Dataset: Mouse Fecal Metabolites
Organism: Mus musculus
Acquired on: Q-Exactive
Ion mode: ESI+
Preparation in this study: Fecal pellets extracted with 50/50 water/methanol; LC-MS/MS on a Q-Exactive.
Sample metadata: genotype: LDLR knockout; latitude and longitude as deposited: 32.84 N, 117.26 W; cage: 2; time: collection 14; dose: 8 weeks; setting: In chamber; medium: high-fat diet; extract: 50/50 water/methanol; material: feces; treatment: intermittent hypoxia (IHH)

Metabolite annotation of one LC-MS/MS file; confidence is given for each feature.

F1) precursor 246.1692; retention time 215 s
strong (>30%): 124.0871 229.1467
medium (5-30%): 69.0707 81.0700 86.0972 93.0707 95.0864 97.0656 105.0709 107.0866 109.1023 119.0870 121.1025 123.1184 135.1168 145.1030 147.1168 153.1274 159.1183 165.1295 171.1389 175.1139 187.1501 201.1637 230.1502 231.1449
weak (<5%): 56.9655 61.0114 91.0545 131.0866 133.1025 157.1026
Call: The ion is C12H24NO4+. (p = 1.00).
Peak assignments: m/z 171.1389 C10H19O2+ (C2H5NO2 lost); m/z 153.1274 C10H17O+ (C2H7NO3 lost); m/z 147.1168 C11H15+ (CH9NO4 lost); m/z 135.1168 C10H15+; m/z 121.1025 C9H13+; m/z 109.1023 C8H13+; m/z 107.0866 C8H11+; m/z 105.0709 C8H9+; m/z 97.0656 C6H9O+; m/z 95.0864 C7H11+; m/z 93.0707 C7H9+; m/z 91.0545 C7H7+; m/z 81.0700 C6H9+; m/z 69.0707 C5H9+

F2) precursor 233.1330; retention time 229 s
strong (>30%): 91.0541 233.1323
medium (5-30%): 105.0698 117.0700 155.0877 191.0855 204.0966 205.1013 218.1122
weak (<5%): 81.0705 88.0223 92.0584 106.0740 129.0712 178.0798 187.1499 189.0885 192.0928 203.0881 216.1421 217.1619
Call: The ion is C18H17+. (p = 1.00).
Peak assignments: m/z 233.1323 precursor; m/z 205.1013 C16H13+ (C2H4 lost); m/z 191.0855 C15H11+ (C3H6 lost); m/z 117.0700 C9H9+; m/z 105.0698 C8H9+; m/z 91.0541 C7H7+
Possible structures (probability): C=CC=C1c2ccccc2CCc2ccccc21 as [M+H]+, p=0.11; OCCC=C1c2ccccc2CCc2ccccc21 as [M+H-H2O]+, p=0.03; something else, p=0.86

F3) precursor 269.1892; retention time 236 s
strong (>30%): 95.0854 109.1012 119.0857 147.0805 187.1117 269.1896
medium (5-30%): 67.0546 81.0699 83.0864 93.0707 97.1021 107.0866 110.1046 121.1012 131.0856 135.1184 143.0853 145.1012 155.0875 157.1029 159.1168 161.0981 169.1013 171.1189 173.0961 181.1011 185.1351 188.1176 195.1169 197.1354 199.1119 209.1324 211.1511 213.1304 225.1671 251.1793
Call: The ion is C19H25O+. (p = 1.00).
Peak assignments: m/z 269.1896 precursor; m/z 251.1793 C19H23+ (H2O lost); m/z 209.1324 C16H17+ (C3H8O lost); m/z 199.1119 C14H15O+ (C5H10 lost); m/z 195.1169 C15H15+ (C4H10O lost); m/z 187.1117 C13H15O+ (C6H10 lost); m/z 181.1011 C14H13+ (C5H12O lost); m/z 173.0961 C12H13O+ (C7H12 lost); m/z 169.1013 C13H13+; m/z 159.1168 C12H15+; m/z 147.0805 C10H11O+; m/z 145.1012 C11H13+; m/z 143.0853 C11H11+; m/z 131.0856 C10H11+; m/z 121.1012 C9H13+; m/z 119.0857 C9H11+; m/z 109.1012 C8H13+; m/z 107.0866 C8H11+; m/z 97.1021 C7H13+; m/z 95.0854 C7H11+; m/z 93.0707 C7H9+; m/z 83.0864 C6H11+; m/z 81.0699 C6H9+; m/z 67.0546 C5H7+

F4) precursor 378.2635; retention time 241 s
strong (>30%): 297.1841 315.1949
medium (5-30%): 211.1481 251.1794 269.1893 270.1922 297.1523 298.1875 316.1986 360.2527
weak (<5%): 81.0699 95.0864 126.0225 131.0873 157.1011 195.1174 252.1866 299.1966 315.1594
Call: The ion is C22H36NO4+. (p = 0.99).
Peak assignments: m/z 360.2527 C22H34NO3+ (H2O lost); m/z 315.1949 C20H27O3+ (C2H9NO lost); m/z 297.1841 C20H25O2+ (C2H11NO2 lost); m/z 269.1893 C19H25O+; m/z 251.1794 C19H23+; m/z 195.1174 C15H15+; m/z 157.1011 C12H13+; m/z 95.0864 C7H11+; m/z 81.0699 C6H9+

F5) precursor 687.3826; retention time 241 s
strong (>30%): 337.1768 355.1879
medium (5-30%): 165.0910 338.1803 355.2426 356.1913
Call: The ion is C40H56NaO8+. (p = 0.96).
Peak assignments: m/z 337.1768 C20H26NaO3+; m/z 165.0910 C10H13O2+

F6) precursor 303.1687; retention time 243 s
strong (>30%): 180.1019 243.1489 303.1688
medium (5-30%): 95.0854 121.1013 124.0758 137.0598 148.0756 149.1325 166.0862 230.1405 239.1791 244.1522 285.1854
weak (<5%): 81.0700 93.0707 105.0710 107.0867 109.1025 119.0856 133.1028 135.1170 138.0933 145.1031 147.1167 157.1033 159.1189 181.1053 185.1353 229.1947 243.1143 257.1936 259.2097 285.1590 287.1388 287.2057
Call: C17H23N2O3+; most likely C17H22N2O3 as [M+H]+. No structure assigned. (p = 0.96).
Peak assignments: m/z 303.1688 precursor; m/z 287.1388 C16H19N2O3+ (CH4 lost); m/z 285.1590 C17H21N2O2+ (H2O lost); m/z 243.1489 C15H19N2O+ (C2H4O2 lost); m/z 180.1019 C10H14NO2+; m/z 166.0862 C9H12NO2+; m/z 149.1325 C11H17+; m/z 148.0756 C9H10NO+; m/z 147.1167 C11H15+; m/z 137.0598 C8H9O2+; m/z 135.1170 C10H15+; m/z 124.0758 C7H10NO+; m/z 121.1013 C9H13+; m/z 119.0856 C9H11+; m/z 109.1025 C8H13+; m/z 95.0854 C7H11+
Possible structures for C17H22N2O3 [M+H]+ (probability): CCC1=C(C)C(=O)NC1=Cc1[nH]c(C)c(CCC(=O)O)c1C, p=0.15; something else, p=0.85

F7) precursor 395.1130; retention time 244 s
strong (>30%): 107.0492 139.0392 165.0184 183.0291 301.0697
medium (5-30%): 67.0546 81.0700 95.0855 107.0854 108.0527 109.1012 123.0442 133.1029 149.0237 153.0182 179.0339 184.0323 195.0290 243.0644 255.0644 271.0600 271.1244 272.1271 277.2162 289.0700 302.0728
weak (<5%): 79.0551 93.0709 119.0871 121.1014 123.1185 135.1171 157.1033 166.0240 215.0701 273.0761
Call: C22H19O7+; most likely C22H18O7 as [M+H]+. No structure assigned. (p = 0.99).
Peak assignments: m/z 301.0697 C16H13O6+ (C6H6O lost); m/z 289.0700 C15H13O6+; m/z 273.0761 C15H13O5+; m/z 271.0600 C15H11O5+; m/z 255.0644 C15H11O4+; m/z 243.0644 C14H11O4+; m/z 215.0701 C13H11O3+; m/z 195.0290 C9H7O5+; m/z 183.0291 C8H7O5+; m/z 179.0339 C9H7O4+; m/z 165.0184 C8H5O4+; m/z 153.0182 C7H5O4+; m/z 149.0237 C8H5O3+; m/z 139.0392 C7H7O3+; m/z 123.0442 C7H7O2+; m/z 107.0854 C8H11+; m/z 107.0492 C7H7O+; m/z 95.0855 C7H11+; m/z 93.0709 C7H9+; m/z 81.0700 C6H9+; m/z 79.0551 C6H7+; m/z 67.0546 C5H7+
Possible structures for C22H18O7 [M+H]+ (probability): Gericudranin E, O=C1c2c(cc(O)c(Cc3ccc(O)cc3)c2O)OC(c2ccc(O)cc2)C1O, p=0.09; O=C1c2c(O)cc(O)c(Cc3ccccc3O)c2OC(c2ccc(O)cc2)C1O (in silico), p=0.05; O=C1c2c(cc(O)c(Cc3ccccc3O)c2O)OC(c2ccc(O)cc2)C1O (in silico), p=0.03; something else, p=0.83

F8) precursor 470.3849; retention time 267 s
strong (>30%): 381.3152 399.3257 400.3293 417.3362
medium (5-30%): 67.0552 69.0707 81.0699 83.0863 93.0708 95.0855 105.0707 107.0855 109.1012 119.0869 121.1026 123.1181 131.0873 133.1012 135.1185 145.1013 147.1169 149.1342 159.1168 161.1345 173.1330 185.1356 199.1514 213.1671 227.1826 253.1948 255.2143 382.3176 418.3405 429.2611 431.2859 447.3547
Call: C27H52NO5+; most likely C27H48O5 as [M+NH4]+. No structure assigned. (p = 0.98).
Peak assignments: m/z 417.3362 C27H45O3+ (2 H2O + NH3 lost); m/z 399.3257 C27H43O2+ (H9NO3 lost); m/z 381.3152 C27H41O+ (H11NO4 lost); m/z 253.1948 C19H25+; m/z 173.1330 C13H17+; m/z 159.1168 C12H15+; m/z 147.1169 C11H15+; m/z 145.1013 C11H13+; m/z 133.1012 C10H13+; m/z 123.1181 C9H15+; m/z 109.1012 C8H13+; m/z 107.0855 C8H11+; m/z 105.0707 C8H9+; m/z 95.0855 C7H11+; m/z 93.0708 C7H9+; m/z 83.0863 C6H11+; m/z 81.0699 C6H9+; m/z 69.0707 C5H9+; m/z 67.0552 C5H7+
Possible structures for C27H48O5 [M+NH4]+ (probability): 5beta-Bufol, CC(CCCC(C)(O)CO)C1CCC2C3C(O)CC4CC(O)CCC4(C)C3CC(O)C12C, p=0.14; 5b-Cholestane-3a,7a,12a,24,25-pentol, CC(CCC(O)C(C)(C)O)C1CCC2C3C(O)CC4CC(O)CCC4(C)C3CC(O)C12C, p=0.08; 5b-Cholestane-3a,7a,12a,23R,25-pentol, CC(CC(O)CC(C)(C)O)C1CCC2C3C(O)CC4CC(O)CCC4(C)C3CC(O)C12C, p=0.05; 5beta-cholestane-3alpha,7alpha,12alpha,24,26-pentol, CC(CO)C(O)CCC(C)C1CCC2C3C(O)CC4CC(O)CCC4(C)C3CC(O)C12C, p=0.04; something else, p=0.69

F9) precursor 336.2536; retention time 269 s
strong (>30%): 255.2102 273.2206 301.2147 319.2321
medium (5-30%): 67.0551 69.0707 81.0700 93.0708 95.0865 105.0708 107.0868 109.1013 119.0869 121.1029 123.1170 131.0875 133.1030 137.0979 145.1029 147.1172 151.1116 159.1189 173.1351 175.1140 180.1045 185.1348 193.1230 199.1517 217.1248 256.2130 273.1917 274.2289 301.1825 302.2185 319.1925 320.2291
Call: C20H34NO3+; most likely C20H30O3 as [M+NH4]+. No structure assigned. (p = 0.99).
Peak assignments: m/z 301.2147 C20H29O2+ (H2O + NH3 lost); m/z 273.2206 C19H29O+ (CH5NO2 lost); m/z 255.2102 C19H27+ (CH7NO3 lost); m/z 193.1230 C12H17O2+; m/z 151.1116 C10H15O+; m/z 147.1172 C11H15+; m/z 123.1170 C9H15+; m/z 119.0869 C9H11+; m/z 109.1013 C8H13+; m/z 107.0868 C8H11+; m/z 105.0708 C8H9+; m/z 95.0865 C7H11+; m/z 93.0708 C7H9+; m/z 81.0700 C6H9+; m/z 69.0707 C5H9+; m/z 67.0551 C5H7+
Possible structures for C20H30O3 [M+NH4]+ (probability): Isosteviol, CC12CCC3C(CCC4C(C)(C(=O)O)CCCC34C)(CC1=O)C2, p=0.45; CC(C)C1=CC2(O)CCC3C(C)(C)CCCC34C(=O)OC24CC1, p=0.05; something else, p=0.50

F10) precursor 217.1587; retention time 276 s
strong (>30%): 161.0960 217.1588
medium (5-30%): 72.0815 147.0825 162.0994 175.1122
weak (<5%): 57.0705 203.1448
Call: The ion is C15H21O+. (p = 1.00).
Peak assignments: m/z 217.1588 precursor; m/z 175.1122 C12H15O+ (C3H6 lost); m/z 161.0960 C11H13O+ (C4H8 lost)

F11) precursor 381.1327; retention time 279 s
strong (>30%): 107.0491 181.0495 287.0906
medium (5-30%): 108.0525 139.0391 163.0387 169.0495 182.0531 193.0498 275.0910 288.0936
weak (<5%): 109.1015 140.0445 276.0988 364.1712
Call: C22H21O6+; most likely C22H20O6 as [M+H]+. No structure assigned. (p = 0.98).
Peak assignments: m/z 287.0906 C16H15O5+ (C6H6O lost); m/z 275.0910 C15H15O5+; m/z 193.0498 C10H9O4+; m/z 181.0495 C9H9O4+; m/z 169.0495 C8H9O4+; m/z 163.0387 C9H7O3+; m/z 139.0391 C7H7O3+; m/z 107.0491 C7H7O+
Possible structures for C22H20O6 [M+H]+ (probability): O=C(CCc1ccc(O)cc1)c1c(O)cc(O)c(Cc2ccccc2O)c1O (in silico), p=0.17; CC(=O)c1c(O)c(Cc2ccccc2O)c(O)c(Cc2ccccc2O)c1O, p=0.04; something else, p=0.79

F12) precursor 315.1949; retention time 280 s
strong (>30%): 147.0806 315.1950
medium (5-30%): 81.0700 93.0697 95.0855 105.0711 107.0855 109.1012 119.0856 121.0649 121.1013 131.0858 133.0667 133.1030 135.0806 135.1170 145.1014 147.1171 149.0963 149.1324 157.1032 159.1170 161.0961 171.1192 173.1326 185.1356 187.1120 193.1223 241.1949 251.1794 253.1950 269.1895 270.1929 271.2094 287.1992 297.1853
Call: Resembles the [M+H-H2O]+ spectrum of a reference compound (C=C1CCC2C(C)(C(=O)O)CCCC2(C)C1CCC(=CCO)CO, m/z 319.2268); the precursor differs by -H4. 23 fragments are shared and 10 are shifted. Ion formula C20H27O3+. The scaffold is a hypothesis.
Peak assignments: m/z 315.1950 precursor; m/z 297.1853 C20H25O2+ (H2O lost); m/z 269.1895 C19H25O+ (CH2O2 lost); m/z 251.1794 C19H23+ (CH2O2 + H2O lost); m/z 193.1223 C12H17O2+; m/z 187.1120 C13H15O+; m/z 173.1326 C13H17+; m/z 161.0961 C11H13O+; m/z 159.1170 C12H15+; m/z 149.1324 C11H17+; m/z 147.1171 C11H15+; m/z 147.0806 C10H11O+; m/z 145.1014 C11H13+; m/z 135.1170 C10H15+; m/z 135.0806 C9H11O+; m/z 131.0858 C10H11+; m/z 121.1013 C9H13+; m/z 119.0856 C9H11+; m/z 109.1012 C8H13+; m/z 107.0855 C8H11+; m/z 105.0711 C8H9+; m/z 95.0855 C7H11+; m/z 93.0697 C7H9+; m/z 81.0700 C6H9+

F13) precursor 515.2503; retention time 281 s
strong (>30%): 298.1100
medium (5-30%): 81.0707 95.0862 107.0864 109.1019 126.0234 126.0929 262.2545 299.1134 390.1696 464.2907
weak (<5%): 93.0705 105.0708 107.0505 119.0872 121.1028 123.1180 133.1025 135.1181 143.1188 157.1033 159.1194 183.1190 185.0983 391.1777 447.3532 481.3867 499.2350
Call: Level 4: C32H32F2N2O2 | [M+H]+.
Peak assignments: m/z 391.1777 C27H23N2O+; m/z 390.1696 C25H22F2NO+; m/z 185.0983 C10H14FO2+; m/z 119.0872 C6H12FO+; m/z 109.1019 C8H13+; m/z 95.0862 C7H11+; m/z 81.0707 C6H9+

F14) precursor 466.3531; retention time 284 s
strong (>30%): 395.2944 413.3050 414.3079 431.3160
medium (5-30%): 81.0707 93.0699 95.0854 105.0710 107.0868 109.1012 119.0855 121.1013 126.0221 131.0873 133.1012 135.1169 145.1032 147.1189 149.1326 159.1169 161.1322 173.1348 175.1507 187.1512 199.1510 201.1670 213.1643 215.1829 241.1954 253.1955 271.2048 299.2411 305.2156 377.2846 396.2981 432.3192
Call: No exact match. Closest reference: ChenoDeoxyCholic acid, CC(CCC(=O)O)C1CCC2C3C(O)CC4CC(O)CCC4(C)C3CCC12C ([M+NH4]+ 410.3265), shifted by +56.0262 (+C3H4O). 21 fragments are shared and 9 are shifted. That gives C27H44O5 ([M+NH4]+). The link is tentative.
Peak assignments: m/z 431.3160 C27H43O4+ (H2O + NH3 lost); m/z 413.3050 C27H41O3+ (2 H2O + NH3 lost); m/z 395.2944 C27H39O2+ (H9NO3 lost); m/z 377.2846 C27H37O+ (H11NO4 lost); m/z 161.1322 C12H17+; m/z 159.1169 C12H15+; m/z 149.1326 C11H17+; m/z 135.1169 C10H15+; m/z 133.1012 C10H13+; m/z 121.1013 C9H13+; m/z 119.0855 C9H11+; m/z 109.1012 C8H13+; m/z 107.0868 C8H11+; m/z 105.0710 C8H9+; m/z 95.0854 C7H11+; m/z 93.0699 C7H9+; m/z 81.0707 C6H9+

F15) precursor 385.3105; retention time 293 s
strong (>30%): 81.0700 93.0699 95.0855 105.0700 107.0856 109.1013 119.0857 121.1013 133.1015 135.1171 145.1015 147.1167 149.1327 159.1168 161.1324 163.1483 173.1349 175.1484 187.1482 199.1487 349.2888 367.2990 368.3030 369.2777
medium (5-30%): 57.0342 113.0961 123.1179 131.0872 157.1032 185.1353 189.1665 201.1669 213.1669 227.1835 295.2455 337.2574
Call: The ion is C26H41O2+. (p = 1.00).
Peak assignments: m/z 369.2777 C25H37O2+ (CH4 lost); m/z 367.2990 C26H39O+ (H2O lost); m/z 349.2888 C26H37+ (2 H2O lost); m/z 199.1487 C15H19+; m/z 187.1482 C14H19+; m/z 175.1484 C13H19+; m/z 163.1483 C12H19+; m/z 161.1324 C12H17+; m/z 159.1168 C12H15+; m/z 149.1327 C11H17+; m/z 147.1167 C11H15+; m/z 145.1015 C11H13+; m/z 135.1171 C10H15+; m/z 133.1015 C10H13+; m/z 123.1179 C9H15+; m/z 121.1013 C9H13+; m/z 119.0857 C9H11+; m/z 113.0961 C7H13O+; m/z 109.1013 C8H13+; m/z 107.0856 C8H11+; m/z 105.0700 C8H9+; m/z 95.0855 C7H11+; m/z 93.0699 C7H9+; m/z 81.0700 C6H9+; m/z 57.0342 C3H5O+

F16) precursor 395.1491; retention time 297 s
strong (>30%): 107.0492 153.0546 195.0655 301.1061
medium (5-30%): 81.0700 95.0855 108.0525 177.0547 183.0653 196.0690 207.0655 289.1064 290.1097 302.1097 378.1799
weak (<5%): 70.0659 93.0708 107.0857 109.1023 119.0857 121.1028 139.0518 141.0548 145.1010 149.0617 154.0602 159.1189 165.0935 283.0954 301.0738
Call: C23H23O6+; most likely C23H22O6 as [M+H]+. No structure assigned. (p = 1.00).
Peak assignments: m/z 301.1061 C17H17O5+ (C6H6O lost); m/z 289.1064 C16H17O5+; m/z 283.0954 C17H15O4+; m/z 207.0655 C11H11O4+; m/z 195.0655 C10H11O4+; m/z 183.0653 C9H11O4+; m/z 177.0547 C10H9O3+; m/z 153.0546 C8H9O3+; m/z 145.1010 C11H13+; m/z 141.0548 C7H9O3+; m/z 119.0857 C9H11+; m/z 107.0492 C7H7O+; m/z 95.0855 C7H11+; m/z 81.0700 C6H9+
Possible structures for C23H22O6 [M+H]+ (probability): COc1cc(O)c(Cc2ccccc2O)c(O)c1C(=O)CCc1ccc(O)cc1, p=0.47; something else, p=0.53

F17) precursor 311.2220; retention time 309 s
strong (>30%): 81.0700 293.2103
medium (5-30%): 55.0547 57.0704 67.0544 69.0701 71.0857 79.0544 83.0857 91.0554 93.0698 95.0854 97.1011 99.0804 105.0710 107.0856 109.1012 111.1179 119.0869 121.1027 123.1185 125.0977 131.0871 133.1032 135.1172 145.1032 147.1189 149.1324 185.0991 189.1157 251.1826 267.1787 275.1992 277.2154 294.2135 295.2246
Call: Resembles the [M+H-H2O]+ spectrum of FA 18:2;O (m/z 279.2319); the precursor differs by +O2. (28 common, 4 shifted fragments) Ion formula C18H31O4+. The link is tentative.
Peak assignments: m/z 293.2103 C18H29O3+ (H2O lost); m/z 275.1992 C18H27O2+ (2 H2O lost); m/z 149.1324 C11H17+; m/z 135.1172 C10H15+; m/z 119.0869 C9H11+; m/z 111.1179 C8H15+; m/z 109.1012 C8H13+; m/z 107.0856 C8H11+; m/z 105.0710 C8H9+; m/z 99.0804 C6H11O+; m/z 97.1011 C7H13+; m/z 95.0854 C7H11+; m/z 93.0698 C7H9+; m/z 91.0554 C7H7+; m/z 83.0857 C6H11+; m/z 81.0700 C6H9+; m/z 79.0544 C6H7+; m/z 71.0857 C5H11+; m/z 69.0701 C5H9+; m/z 67.0544 C5H7+; m/z 57.0704 C4H9+; m/z 55.0547 C4H7+

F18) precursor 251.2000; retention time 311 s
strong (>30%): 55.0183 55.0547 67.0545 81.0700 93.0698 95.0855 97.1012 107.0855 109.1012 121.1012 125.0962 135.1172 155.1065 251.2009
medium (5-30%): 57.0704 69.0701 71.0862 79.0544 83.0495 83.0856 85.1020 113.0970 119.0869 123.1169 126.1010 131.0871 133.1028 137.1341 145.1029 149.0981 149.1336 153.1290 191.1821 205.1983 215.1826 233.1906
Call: The ion is C16H27O2+. (p = 1.00).
Peak assignments: m/z 251.2009 precursor; m/z 233.1906 C16H25O+ (H2O lost); m/z 155.1065 C9H15O2+ (C7H12 lost); m/z 149.1336 C11H17+; m/z 135.1172 C10H15+; m/z 125.0962 C8H13O+; m/z 123.1169 C9H15+; m/z 121.1012 C9H13+; m/z 113.0970 C7H13O+; m/z 109.1012 C8H13+; m/z 107.0855 C8H11+; m/z 97.1012 C7H13+; m/z 95.0855 C7H11+; m/z 93.0698 C7H9+; m/z 85.1020 C6H13+; m/z 83.0856 C6H11+; m/z 83.0495 C5H7O+; m/z 81.0700 C6H9+; m/z 79.0544 C6H7+; m/z 71.0862 C5H11+; m/z 69.0701 C5H9+; m/z 67.0545 C5H7+; m/z 57.0704 C4H9+; m/z 55.0547 C4H7+; m/z 55.0183 C3H3O+
